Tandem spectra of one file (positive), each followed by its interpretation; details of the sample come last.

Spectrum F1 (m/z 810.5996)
strong (>30%): 184.0729 [C5H15NO4P+]
medium (5-30%): 810.6001 [precursor]
weak (<5%): 124.9996 86.0969
Annotation?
C46H85NO8P+; most likely C46H84NO8P as [M+H]+. No structure assigned. Confidence 1.00. It comes off at 22.1 min. Collision energy 25.

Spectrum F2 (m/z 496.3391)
strong (>30%): 496.3380 [precursor] 184.0730 [C5H15NO4P+] 104.1071 [C5H14NO+]
medium (5-30%): 478.3298 [C24H49NO6P+ (loss of H2O)] 440.2080 301.2192 133.0860
Annotation?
LPC 16:0, C24H50NO7P, [M+H]+; lysophosphatidylcholine by its class-specific fragments. It comes off at 22.0 min. Collision energy 25.

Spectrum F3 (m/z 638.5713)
strong (>30%): 603.5342 [C39H71O4+ (loss of H2O + NH3)] 341.3052 [C21H41O3+] 339.2885 337.2736 [C21H37O3+] 301.2380 [C17H33O4+] 184.0736
medium (5-30%): 632.0986 456.4091 337.0726 301.1993 159.0520 95.0862 [C7H11+] 83.9404 81.0707 [C6H9+]
Annotation?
DG 36:2, C39H72O5, [M+NH4]+; diacylglycerol by its class-specific fragments. Only the total of carbons and double bonds is known. It comes off at 22.0 min. Collision energy 25.

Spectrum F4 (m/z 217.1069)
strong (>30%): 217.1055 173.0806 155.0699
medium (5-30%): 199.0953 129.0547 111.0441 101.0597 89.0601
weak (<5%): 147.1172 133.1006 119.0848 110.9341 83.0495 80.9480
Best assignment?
Not annotated. It comes off at 22.1 min. Collision energy 25.

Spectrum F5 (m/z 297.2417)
strong (>30%): 279.2312 [C18H31O2+ (loss of H2O)]
medium (5-30%): 261.2188 243.2103 [C18H27+ (loss of 3 H2O)] 228.8833 183.1741 [C12H23O+] 161.1333 [C12H17+] 141.1266 127.1112 [C8H15O+] 121.1011 [C9H13+] 109.1009 [C8H13+] 107.0857 [C8H11+] 100.0759 95.0859 [C7H11+] 81.0705 [C6H9+]
Annotation?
Composition C18H33O3+; not identified further. Confidence 1.00. It comes off at 22.2 min. Collision energy 25.

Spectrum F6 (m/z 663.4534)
strong (>30%): 607.3906 [C38H56O4P+ (loss of C4H8)] 551.3275 [C34H48O4P+] 495.2647 [C30H40O4P+]
medium (5-30%): 663.4528 [precursor] 439.2021
weak (<5%): 383.1396 342.3080 341.3032
What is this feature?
Level 2: Tris(2,4-di-tert-butylphenyl)phosphate | C42H63O4P | [M+H]+ | CC(C)(C)c1ccc(OP(=O)(Oc2ccc(C(C)(C)C)cc2C(C)(C)C)Oc2ccc(C(C)(C)C)cc2C(C)(C)C)c(C(C)(C)C)c1. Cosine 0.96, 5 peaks. It comes off at 22.2 min. Collision energy 25.

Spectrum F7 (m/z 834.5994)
strong (>30%): 184.0730 [C5H15NO4P+]
medium (5-30%): 834.5998 [precursor] 86.0966 [C5H12N+]
weak (<5%): 299.0594
What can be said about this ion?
phosphatidylcholine; PC 40:6; C48H84NO8P; [M+H]+. It comes off at 22.2 min. Collision energy 25.

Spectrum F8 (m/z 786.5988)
strong (>30%): 184.0729 [C5H15NO4P+]
medium (5-30%): 786.6014 [precursor]
weak (<5%): 86.0969 [C5H12N+]
Best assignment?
Composition C44H85NO8P+; not identified further. Confidence 1.00. It comes off at 22.1 min. Collision energy 25.

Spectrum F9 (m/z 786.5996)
strong (>30%): 184.0730 [C5H15NO4P+]
medium (5-30%): 786.6011 [precursor]
weak (<5%): 125.0007 86.0968 [C5H12N+]
Best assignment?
Composition C44H85NO8P+; not identified further. Confidence 1.00. It comes off at 22.0 min. Collision energy 25.

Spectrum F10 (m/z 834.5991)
strong (>30%): 184.0731 [C5H15NO4P+]
medium (5-30%): 834.5945 [precursor]
weak (<5%): 575.5032 86.0969 [C5H12N+]
What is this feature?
Fragments are those of a phosphatidylcholine. Mass fits PC 40:6, C48H84NO8P, as [M+H]+. It comes off at 22.0 min. Collision energy 25.

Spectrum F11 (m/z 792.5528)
strong (>30%): 651.5358 [C43H71O4+] 493.3880 [C30H53O5+] 301.2236
medium (5-30%): 575.4958 519.4370 449.0858 342.1661 321.1726 [C21H23NO2+•] 197.2436 184.0726 [C9H12O4+•] 109.1015 [C8H13+] 95.0855 [C7H11+] 93.0705 [C7H9+] 81.0700 [C6H9+]
Best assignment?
Composition C45H79NO8P+; not identified further. Likely class: Glycerophospholipids. Confidence 1.00. It comes off at 22.1 min. Collision energy 25.

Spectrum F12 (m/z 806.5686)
strong (>30%): 184.0730 [C5H15NO4P+]
weak (<5%): 806.5740 [precursor] 301.2339 124.9995 86.0971
Which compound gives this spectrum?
Lipid PC 38:6 (C46H80NO8P, [M+H]+); chains and positions are not fixed. Confidence 0.96. It comes off at 22.1 min. Collision energy 25.

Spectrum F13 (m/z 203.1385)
strong (>30%): 203.1387 [precursor]
medium (5-30%): 144.0652 [C6H10NO3+ (loss of C3H9N)] 98.0600 [C5H8NO+]
weak (<5%): 133.9917 78.0740
What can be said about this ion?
Composition C9H19N2O3+; not identified further. Confidence 0.92. It comes off at 22.1 min. Collision energy 25.

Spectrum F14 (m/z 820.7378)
strong (>30%): 575.5032 [C37H67O4+] 549.4790 547.4702 523.4706 184.0728
medium (5-30%): 577.5121 521.4521 301.2316 109.1014 [C8H13+] 108.9300 97.1011 [C7H13+] 95.0856 [C7H11+] 83.0861 [C6H11+] 81.0702 [C6H9+]
Which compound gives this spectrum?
Level 3: TG 48:2 | C51H94O6 | [M+NH4]+. It comes off at 22.1 min. Collision energy 25.

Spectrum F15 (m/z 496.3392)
strong (>30%): 496.3374 [precursor] 184.0730 [C5H15NO4P+] 104.1071 [C5H14NO+]
medium (5-30%): 478.3300 [C24H49NO6P+ (loss of H2O)] 440.2081 283.1757 230.2921 168.0819 [C12H10N+] 168.0466 137.9593 [CHNO5P+] 133.0858 89.0600
What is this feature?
Fragments are those of a lysophosphatidylcholine. Mass fits LPC 16:0, C24H50NO7P, as [M+H]+. It comes off at 22.1 min. Collision energy 25.

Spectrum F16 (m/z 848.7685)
strong (>30%): 575.5021 [C37H67O4+] 551.5020
medium (5-30%): 577.5168 549.4863 239.2364 [C16H31O+] 109.1012 [C8H13+] 95.0859 [C7H11+] 83.0859 [C6H11+] 81.0704 [C6H9+]
weak (<5%): 603.5317 263.2355 184.0732 123.1167 [C9H15+] 97.1014 [C7H13+]
Identity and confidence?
[M+NH4]+ of TG 50:2, C53H98O6 (rule-based lipid annotation). Sum composition; the individual chains are not resolved. It comes off at 22.0 min. Collision energy 25.

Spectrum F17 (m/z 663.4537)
strong (>30%): 607.3905 [C38H56O4P+ (loss of C4H8)] 551.3277 [C34H48O4P+] 495.2651 [C30H40O4P+]
medium (5-30%): 663.4514 [precursor] 439.2022
weak (<5%): 383.1401 [C22H24O4P+] 342.3091 341.3040
Best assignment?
Tris(2,4-di-tert-butylphenyl)phosphate, C42H63O4P, [M+H]+, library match (level 2). SMILES C(C)(C)(C)c1cc(C(C)(C)C)ccc1OP(=O)(Oc1ccc(C(C)(C)C)cc1C(C)(C)C)Oc1ccc(C(C)(C)C)cc1C(C)(C)C. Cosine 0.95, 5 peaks. It comes off at 22.1 min. Collision energy 25.

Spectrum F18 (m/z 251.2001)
strong (>30%): 251.2014 [precursor] 233.1895 [C16H25O+ (loss of H2O)]
medium (5-30%): 215.1787 149.0958 [C10H13O+] 133.1011 [C10H13+] 123.1168 [C9H15+] 121.1013 [C9H13+] 119.0858 [C9H11+] 113.0964 [C7H13O+] 109.1014 [C8H13+] 107.0859 [C8H11+] 95.0858 [C7H11+] 93.0701 [C7H9+] 81.0704 [C6H9+]
Which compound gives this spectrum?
Composition C16H27O2+; not identified further. Confidence 1.00. It comes off at 22.0 min. Collision energy 25.
Possible structures for C16H26O2 [M+H]+ (probability): Sclareolide, CC1(C)CCCC2(C)C1CCC1(C)OC(=O)CC12 0.10; something else 0.90

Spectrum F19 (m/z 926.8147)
strong (>30%): 670.4811 653.5447 629.5518 [C41H73O4+] 627.5364 [C41H71O4+] 625.5168 605.5474 603.5327 601.5140 599.5030 [C39H67O4+] 577.5159 301.2215 109.1011 [C8H13+] 95.0860 [C7H11+] 81.0704 [C6H9+]
Annotation?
[M+NH4]+ of TG 56:5, C59H104O6 (rule-based lipid annotation). Only the total of carbons and double bonds is known. It comes off at 22.1 min. Collision energy 25.

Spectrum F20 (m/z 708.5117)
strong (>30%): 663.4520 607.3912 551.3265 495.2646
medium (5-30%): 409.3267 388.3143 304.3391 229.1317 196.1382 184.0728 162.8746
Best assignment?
Unknown. It comes off at 22.0 min. Collision energy 25.

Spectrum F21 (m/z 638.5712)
strong (>30%): 603.5342 [C39H71O4+ (loss of H2O + NH3)] 341.3056 [C21H41O3+] 339.2880 337.2759 [C21H37O3+] 184.0728
medium (5-30%): 359.0008 319.1924 301.2358
Identity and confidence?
Level 3: DG 36:2 | C39H72O5 | [M+NH4]+. It comes off at 22.1 min. Collision energy 25.

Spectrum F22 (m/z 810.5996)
strong (>30%): 184.0731 [C5H15NO4P+]
medium (5-30%): 810.5991 [precursor]
weak (<5%): 86.0968 [C5H12N+]
Identity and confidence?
C46H85NO8P+; most likely C46H84NO8P as [M+H]+. No structure assigned. Likely class: Glycerophospholipids. Confidence 1.00. It comes off at 22.0 min. Collision energy 25.

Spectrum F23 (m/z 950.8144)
strong (>30%): 750.0931 653.5478 651.5342 [C43H71O4+] 605.5431 603.5373 [C39H71O4+] 574.5841 301.2433 301.2080 190.2339 154.8192 110.9354 109.1011 [C8H13+] 81.0699 [C6H9+]
medium (5-30%): 95.0860 [C7H11+]
Best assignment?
triacylglycerol; TG 58:7; C61H104O6; [M+NH4]+. It comes off at 22.0 min. Collision energy 25.

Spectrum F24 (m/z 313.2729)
strong (>30%): 313.2728 [precursor]
medium (5-30%): 301.2218 271.2261 123.1164 [C9H15+] 109.1016 [C8H13+] 97.1009 [C7H13+] 95.0857 [C7H11+] 85.1014 [C6H13+] 83.0857 [C6H11+] 81.0706 [C6H9+]
weak (<5%): 257.2480 [C16H33O2+ (loss of C3H4O)] 239.2371 [C16H31O+ (loss of C3H6O2)]
Annotation?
Composition C19H37O3+; not identified further. Possibly formed in the source. Confidence 1.00. It comes off at 22.1 min. Collision energy 25.

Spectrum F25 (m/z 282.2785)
strong (>30%): 282.2780 [precursor]
medium (5-30%): 265.2523 [C18H33O+ (loss of NH3)] 247.2418 [C18H31+ (loss of H2O + NH3)] 234.2939 229.1293 193.9040 135.1166 [C10H15+] 121.1013 111.1169 [C8H15+] 109.1008 97.1012 [C7H13+] 95.0862 [C7H11+] 83.0860 [C6H11+] 81.0704
Identity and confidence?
Tentative: FA 18:1 amide (C18H35NO, [M+H]+). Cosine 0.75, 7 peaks. It comes off at 22.1 min. Collision energy 25.

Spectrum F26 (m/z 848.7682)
strong (>30%): 575.5017 551.5017
medium (5-30%): 577.5168 549.4871 [C35H65O4+] 109.1010 [C8H13+] 95.0858 [C7H11+] 81.0703 [C6H9+]
weak (<5%): 603.5334 313.2726 263.2365 [C18H31O+] 239.2361 123.1165 [C9H15+] 97.1014 83.0858 [C6H11+]
Which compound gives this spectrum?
triacylglycerol; TG 50:2; C53H98O6; [M+NH4]+. It comes off at 22.2 min. Collision energy 25.

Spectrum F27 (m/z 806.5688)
strong (>30%): 184.0730 [C5H15NO4P+]
medium (5-30%): 806.5692 [precursor]
weak (<5%): 86.0965
Which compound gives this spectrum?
Lipid PC 38:6 (C46H80NO8P, [M+H]+); chains and positions are not fixed. Confidence 0.96. It comes off at 22.0 min. Collision energy 25.

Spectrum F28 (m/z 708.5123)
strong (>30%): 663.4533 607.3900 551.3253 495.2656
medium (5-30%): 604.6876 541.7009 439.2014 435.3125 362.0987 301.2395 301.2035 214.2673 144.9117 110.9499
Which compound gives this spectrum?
No confident match or formula. It comes off at 22.1 min. Collision energy 25.

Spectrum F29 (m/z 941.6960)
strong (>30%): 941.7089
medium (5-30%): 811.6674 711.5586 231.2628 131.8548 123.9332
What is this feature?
Unknown. It comes off at 22.1 min. Collision energy 25.

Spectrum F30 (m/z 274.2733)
strong (>30%): 274.2733 [precursor]
weak (<5%): 256.2632 [C16H34NO+ (loss of H2O)] 237.8649 205.7851 88.0760 [C4H10NO+]
Best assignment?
Composition C16H36NO2+; not identified further. Confidence 1.00. It comes off at 22.1 min. Collision energy 25.
Possible structures (probability): Palmitic acid, CCCCCCCCCCCCCCCC(=O)O as [M+NH4]+ 0.30; Lauryldiethanolamine, CCCCCCCCCCCCN(CCO)CCO as [M+H]+ 0.07; something else 0.63

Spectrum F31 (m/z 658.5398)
strong (>30%): 313.2727
medium (5-30%): 623.5028 [C41H67O4+ (loss of H2O + NH3)] 385.2718 337.2739 [C21H37O3+] 301.2174 [C20H29O2+] 293.2259 [C22H29+] 187.1128 [C13H15O+] 136.8953 133.0856 119.0848 [C9H11+] 109.1010 [C8H13+] 95.0857 [C7H11+] 89.0602 81.0702 [C6H9+]
What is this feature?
diacylglycerol; DG 16:0_22:6; C41H68O5; [M+NH4]+. It comes off at 22.0 min. Collision energy 25.

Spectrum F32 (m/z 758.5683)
strong (>30%): 184.0730 [C5H15NO4P+]
medium (5-30%): 758.5712 [precursor]
weak (<5%): 86.0969
What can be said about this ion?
[M+H]+ of PC 34:2, C42H80NO8P (rule-based lipid annotation). It comes off at 22.1 min. Collision energy 25.

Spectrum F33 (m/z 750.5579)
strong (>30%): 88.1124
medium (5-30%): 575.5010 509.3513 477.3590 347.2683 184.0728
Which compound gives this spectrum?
Not annotated. It comes off at 22.0 min. Collision energy 25.

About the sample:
Acquired on: Thermo Q Exactive Plus Orbitrap
Sample: method: positive mode, reversed phase C18; run type: pooled QC; material: Liver; chromatography: Reversed phase; ACQUITY UPLC CSH C18 (100 x 2.1mm,1.7um)
Title: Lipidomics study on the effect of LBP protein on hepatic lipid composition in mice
